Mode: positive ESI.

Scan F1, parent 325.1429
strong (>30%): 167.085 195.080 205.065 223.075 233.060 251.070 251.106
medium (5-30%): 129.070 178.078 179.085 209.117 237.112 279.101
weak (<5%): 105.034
Likely formula C20H20O4 ([M+H]+, ion C20H21O4+). Estimated probability 0.97. Retention 5.2 min.
Candidates for C20H20O4 [M+H]+, with the chance of each: diethyl (E)-2,3-diphenylbut-2-enedioate, CCOC(=O)C(=C(C(=O)OCC)c1ccccc1)c1ccccc1 34% | something else 66%
Annotated peaks: 279.101: C18H15O3+ (loss of C2H6O) | 251.106: C17H15O2+ (loss of C3H6O2) | 251.070: C16H11O3+ (loss of C4H10O) | 237.112: C13H17O4+ (loss of C7H4) | 223.075: C15H11O2+ | 209.117: C12H17O3+ | 205.065: C15H9O+ | 195.080: C14H11O+ | 179.085: C14H11+ | 167.085: C13H11+ | 129.070: C10H9+ | 105.034: C7H5O+

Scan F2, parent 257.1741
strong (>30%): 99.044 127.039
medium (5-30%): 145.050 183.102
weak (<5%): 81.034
Likely formula C14H24O4 ([M+H]+, ion C14H25O4+). Estimated probability 0.98. Retention 5.5 min.
Annotated peaks: 183.102: C10H15O3+ (loss of C4H10O) | 145.050: C6H9O4+ | 127.039: C6H7O3+ | 99.044: C5H7O2+

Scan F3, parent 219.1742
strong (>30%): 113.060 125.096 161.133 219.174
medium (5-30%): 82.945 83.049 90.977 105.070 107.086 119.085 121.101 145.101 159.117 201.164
Likely formula C15H22O ([M+H]+, ion C15H23O+). Estimated probability 0.91. Retention 5.8 min.
Candidates for C15H22O [M+H]+, with the chance of each: Curlone, C=C1C=CC(C(C)CC(=O)C=C(C)C)CC1 27% | something else 73%
Annotated peaks: 219.174: C15H23O+ (precursor) | 201.164: C15H21+ (loss of H2O) | 161.133: C12H17+ (loss of C3H6O) | 159.117: C12H15+ (loss of C3H8O) | 145.101: C11H13+ (loss of C4H10O) | 125.096: C8H13O+ (loss of C7H10) | 121.101: C9H13+ (loss of C6H10O) | 119.085: C9H11+ | 107.086: C8H11+ | 105.070: C8H9+ | 83.049: C5H7O+

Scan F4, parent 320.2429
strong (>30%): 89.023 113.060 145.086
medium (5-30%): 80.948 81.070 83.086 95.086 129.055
Ion formula probably C16H34NO5+. Estimated probability 0.68. Retention 5.9 min.
Annotated peaks: 145.086: C7H13O3+ | 129.055: C6H9O3+ | 113.060: C6H9O2+ | 95.086: C7H11+ | 89.023: C3H5O3+ | 83.086: C6H11+ | 81.070: C6H9+

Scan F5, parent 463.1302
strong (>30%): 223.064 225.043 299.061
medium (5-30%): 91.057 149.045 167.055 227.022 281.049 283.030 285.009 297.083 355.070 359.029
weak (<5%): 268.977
Composition C23H22F3N2O3S+; not identified further. Estimated probability 0.92. Retention 6.2 min.
Annotated peaks: 359.029: C17H9F2N2O3S+ | 91.057: C4H11S+

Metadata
Sample origin: Homo sapiens
MS platform: Q Exactive
Study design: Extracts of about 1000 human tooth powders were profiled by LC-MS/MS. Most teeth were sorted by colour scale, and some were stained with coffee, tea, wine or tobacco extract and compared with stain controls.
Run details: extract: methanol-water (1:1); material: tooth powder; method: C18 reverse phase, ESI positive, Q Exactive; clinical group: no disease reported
Data set: phase2 1000 teeth
